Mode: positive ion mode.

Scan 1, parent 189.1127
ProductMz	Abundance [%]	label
93.0705	9.1	C7H9+
97.0281	8.4	C5H5O2+
97.1028	29.2
101.0957	24.7	C6H13O+
102.1011	9.8
107.0862	9.3	C8H11+
113.9643	8.6
119.0865	10.5
125.0970	27.6	C8H13O+
133.0980	9.6
149.1752	9.3
171.1023	100.0	C9H15O3+
172.1067	15.2
189.1122	80.0	C9H17O4+ (precursor)
Best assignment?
Composition C9H17O4+; not identified further. Eluted at 3.3 min.
Possible structures for C9H16O4 [M+H]+ (probability): Azelaic acid, O=C(O)CCCCCCCC(=O)O: 32%; something else: 68%

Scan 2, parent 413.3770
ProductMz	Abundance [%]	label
109.1011	11.6	C8H13+
121.0994	8.9
123.1166	14.2	C9H15+
147.1177	9.6	C11H15+
159.1159	12.7	C12H15+
173.1341	12.8
175.1491	14.5	C13H19+
177.1312	11.2
227.1830	9.4
255.2083	9.5
395.3669	70.9	C29H47+
396.3711	25.9
411.3040	24.7
413.3763	100.0	C29H49O+ (precursor)
What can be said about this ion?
Composition C29H49O+; not identified further. Likely class: Steroids and steroid derivatives. Eluted at 8.2 min.

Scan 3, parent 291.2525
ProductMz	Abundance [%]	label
83.0861	4.1	C6H11+
85.1020	18.6	C6H13+
89.0603	78.9
103.0784	4.4
107.0707	8.3	C4H11O3+
133.0867	43.8
151.0974	100.0	C6H15O4+
152.1049	6.6
153.1035	4.2
170.0272	4.1
185.1907	13.5	C12H25O+
229.2151	10.2	C14H29O2+
280.1357	4.3
291.2534	59.2	C16H35O4+ (precursor)
Identity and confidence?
Likely formula C16H34O4 ([M+H]+, ion C16H35O4+). Likely class: Organooxygen compounds. Eluted at 6.1 min.
Possible structures for C16H34O4 [M+H]+ (probability): 2-[2-(2-decoxyethoxy)ethoxy]ethanol, CCCCCCCCCCOCCOCCOCCO: 30%; 2-[2-[2-(8-methylnonoxy)ethoxy]ethoxy]ethanol, CC(C)CCCCCCCOCCOCCOCCO: 16%; 2-[2-[2-(7-methylnonoxy)ethoxy]ethoxy]ethanol, CCC(C)CCCCCCOCCOCCOCCO: 6%; 2-[2-[2-(3-methylnonoxy)ethoxy]ethoxy]ethanol, CCCCCCC(C)CCOCCOCCOCCO: 6%; something else: 42%

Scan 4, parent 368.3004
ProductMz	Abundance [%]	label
89.0603	10.0	C4H9O2+
133.0861	27.8	C6H13O3+
151.0947	4.0
157.1573	6.3
177.1136	8.1
195.1211	3.6
201.1848	8.4	C12H25O2+
239.1489	9.4	C10H23O6+
245.2063	4.1
268.2624	5.7	C17H34NO+
307.2463	6.3	C16H35O5+
351.2744	100.0	C18H39O6+
352.2769	16.5
368.2996	9.9	C18H42NO6+ (precursor)
Which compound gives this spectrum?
Likely formula C18H38O6 ([M+NH4]+, ion C18H42NO6+). Likely class: Organooxygen compounds. Eluted at 5.4 min.
Possible structures for C18H38O6 [M+NH4]+ (probability): 3,6,9,12,15-Pentaoxatricosan-1-ol, CCCCCCCCOCCOCCOCCOCCOCCO: 27%; CCC(C)CCCCOCCOCCOCCOCCOCCO: 8%; CC(C)CCCCCOCCOCCOCCOCCOCCO: 5%; CCCCC(C)CCOCCOCCOCCOCCOCCO: 4%; something else: 56%

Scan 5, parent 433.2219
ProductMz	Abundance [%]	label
107.0498	38.0	C7H7O+
131.0496	15.6	C9H7O+
133.0644	12.4	C9H9O+
145.0647	11.9	C10H9O+
157.0650	12.3	C11H9O+
173.0953	19.6	C12H13O+
187.1140	24.9
203.0695	17.8	C12H11O3+
213.1274	28.0	C15H17O+
307.1688	100.0	C21H23O2+
308.1703	28.9
349.1829	40.3
350.1801	11.2
361.1787	49.7	C24H25O3+
Identity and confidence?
Likely formula C24H32O7 ([M+H]+, ion C24H33O7+). Eluted at 3.8 min.

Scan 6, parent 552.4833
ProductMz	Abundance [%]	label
89.0605	23.6
99.1189	6.3
133.0859	24.3
134.0908	6.1
177.1111	9.7
221.1378	9.6
240.1550	6.7
283.1733	14.1	C12H27O7+
341.3414	6.4
535.4557	84.3	C30H63O7+
536.4589	40.9
537.4576	13.0
550.6260	6.9
552.4813	100.0	C30H66NO7+ (precursor)
Best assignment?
Likely formula C30H62O7 ([M+NH4]+, ion C30H66NO7+). Likely class: Organooxygen compounds. Eluted at 8.8 min.
Possible structures for C30H62O7 [M+NH4]+ (probability): CCCCCCCCCCCCCCCCCCOCCOCCOCCOCCOCCOCCO: 49%; something else: 51%

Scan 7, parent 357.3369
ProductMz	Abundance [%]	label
85.1019	31.2	C6H13+
95.0862	23.4	C7H11+
111.0818	28.2
121.1037	26.7
125.0965	23.2	C8H13O+
135.1179	20.8
139.1122	25.0	C9H15O+
153.1285	25.6	C10H17O+
199.1705	23.9	C12H23O2+
227.1999	19.8	C14H27O2+
303.3044	48.1	C22H39+
321.3154	100.0	C22H41O+
322.3201	22.5
339.3250	31.9	C22H43O2+
Annotation?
Likely formula C22H44O3 ([M+H]+, ion C22H45O3+). Likely class: Fatty Acyls. Eluted at 7.9 min.

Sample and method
Organism: Homo sapiens
Instrument: maXis
Preparation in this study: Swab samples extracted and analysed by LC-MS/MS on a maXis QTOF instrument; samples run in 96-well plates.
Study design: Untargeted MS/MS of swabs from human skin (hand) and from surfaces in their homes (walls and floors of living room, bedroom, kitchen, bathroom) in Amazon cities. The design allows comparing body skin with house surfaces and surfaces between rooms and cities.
Material: skin of right hand
Study: Amazon skin and environmental samples
Tags: Amazon, skin, environment
